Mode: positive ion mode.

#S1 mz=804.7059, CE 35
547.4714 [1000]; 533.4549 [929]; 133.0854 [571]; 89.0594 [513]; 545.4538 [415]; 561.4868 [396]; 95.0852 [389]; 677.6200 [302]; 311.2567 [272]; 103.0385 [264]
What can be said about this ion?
Likely formula C50H90O6 ([M+NH4]+, ion C50H94NO6+). Likely class: Glycerolipids. (p = 1.00). Retention 679 s.
Annotated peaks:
m/z 677.6200 C47H81O2+ (loss of C3H13NO4)
m/z 561.4868 C36H65O4+
m/z 547.4714 C35H63O4+
m/z 545.4538 C35H61O4+
m/z 533.4549 C34H61O4+
m/z 311.2567 C19H35O3+
m/z 103.0385 C4H7O3+
m/z 95.0852 C7H11+

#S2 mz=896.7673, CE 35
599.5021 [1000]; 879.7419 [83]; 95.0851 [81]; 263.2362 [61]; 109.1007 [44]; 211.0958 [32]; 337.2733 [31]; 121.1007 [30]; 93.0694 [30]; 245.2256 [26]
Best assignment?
Lipid: TG 54:6 (C57H98O6, [M+NH4]+). Retention 696 s.
Annotated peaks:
m/z 879.7419 C57H99O6+ (loss of NH3)
m/z 599.5021 C39H67O4+
m/z 263.2362 C18H31O+
m/z 109.1007 C8H13+
m/z 95.0851 C7H11+

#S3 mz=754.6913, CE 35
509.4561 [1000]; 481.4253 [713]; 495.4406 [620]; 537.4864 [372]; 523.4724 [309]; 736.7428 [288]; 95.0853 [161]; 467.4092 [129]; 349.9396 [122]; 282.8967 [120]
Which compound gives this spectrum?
Level 3: TG 43:0 | C46H88O6 | [M+NH4]+. Retention 697 s.
Annotated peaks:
m/z 537.4864 C34H65O4+
m/z 523.4724 C33H63O4+
m/z 509.4561 C32H61O4+
m/z 495.4406 C31H59O4+
m/z 481.4253 C30H57O4+
m/z 467.4092 C29H55O4+
m/z 95.0853 C7H11+

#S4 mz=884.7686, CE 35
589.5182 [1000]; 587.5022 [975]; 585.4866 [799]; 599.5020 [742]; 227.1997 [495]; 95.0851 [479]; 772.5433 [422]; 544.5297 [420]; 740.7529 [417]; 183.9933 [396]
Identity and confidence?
The ion is C56H102NO6+. Likely class: Glycerolipids. (p = 1.00). Retention 713 s.
Annotated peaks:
m/z 599.5020 C39H67O4+
m/z 589.5182 C38H69O4+
m/z 587.5022 C38H67O4+
m/z 585.4866 C38H65O4+
m/z 544.5297 C33H70NO4+
m/z 227.1997 C14H27O2+
m/z 95.0851 C7H11+

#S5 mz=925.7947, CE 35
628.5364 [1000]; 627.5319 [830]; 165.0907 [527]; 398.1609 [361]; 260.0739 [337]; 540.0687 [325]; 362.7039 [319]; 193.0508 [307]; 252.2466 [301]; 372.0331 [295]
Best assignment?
The ion is C58H105N2O6+. Another ion of the same compound would help confirm this. (p = 0.94). Retention 723 s.
Annotated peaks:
m/z 627.5319 C41H71O4+
m/z 193.0508 C13H7NO+•
m/z 165.0907 C10H13O2+

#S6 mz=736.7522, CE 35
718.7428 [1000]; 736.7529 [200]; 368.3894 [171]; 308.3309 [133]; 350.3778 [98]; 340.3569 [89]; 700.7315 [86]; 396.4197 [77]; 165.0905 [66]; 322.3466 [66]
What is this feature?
Likely formula C48H97NO3 ([M+H]+, ion C48H98NO3+). Likely class: Sphingolipids. (p = 0.97). Retention 727 s.
Annotated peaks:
m/z 736.7529 C48H98NO3+ (precursor)
m/z 718.7428 C48H96NO2+ (loss of H2O)
m/z 700.7315 C48H94NO+ (loss of 2 H2O)
m/z 396.4197 C26H54NO+
m/z 350.3778 C24H48N+
m/z 340.3569 C22H46NO+
m/z 322.3466 C22H44N+
m/z 308.3309 C21H42N+

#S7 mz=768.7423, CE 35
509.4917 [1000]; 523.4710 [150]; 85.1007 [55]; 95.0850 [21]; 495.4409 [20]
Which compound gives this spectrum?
Likely formula C48H94O5 ([M+NH4]+, ion C48H98NO5+). Likely class: Glycerolipids. (p = 1.00). Retention 758 s.
Annotated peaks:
m/z 509.4917 C33H65O3+
m/z 85.1007 C6H13+

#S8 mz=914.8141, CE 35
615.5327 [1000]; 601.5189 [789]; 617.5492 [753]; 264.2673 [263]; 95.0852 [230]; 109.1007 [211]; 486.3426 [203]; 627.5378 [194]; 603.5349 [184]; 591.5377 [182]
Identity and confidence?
The ion is C58H108NO6+. Likely class: Glycerolipids. (p = 0.98). Retention 761 s.
Annotated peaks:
m/z 617.5492 C40H73O4+
m/z 615.5327 C40H71O4+
m/z 603.5349 C39H71O4+
m/z 601.5189 C39H69O4+
m/z 264.2673 C18H34N+
m/z 109.1007 C8H13+
m/z 95.0852 C7H11+

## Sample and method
Organism or sample type: Homo sapiens
Acquired on: Obitrap ID-X Tribrid
Sample metadata: clinical group: deceased body donor; decomposition stage: Skeletonised; material: tibial bone; time: 219 days post-mortem; method: reversed-phase C18, positive ESI, lipidomics
Study: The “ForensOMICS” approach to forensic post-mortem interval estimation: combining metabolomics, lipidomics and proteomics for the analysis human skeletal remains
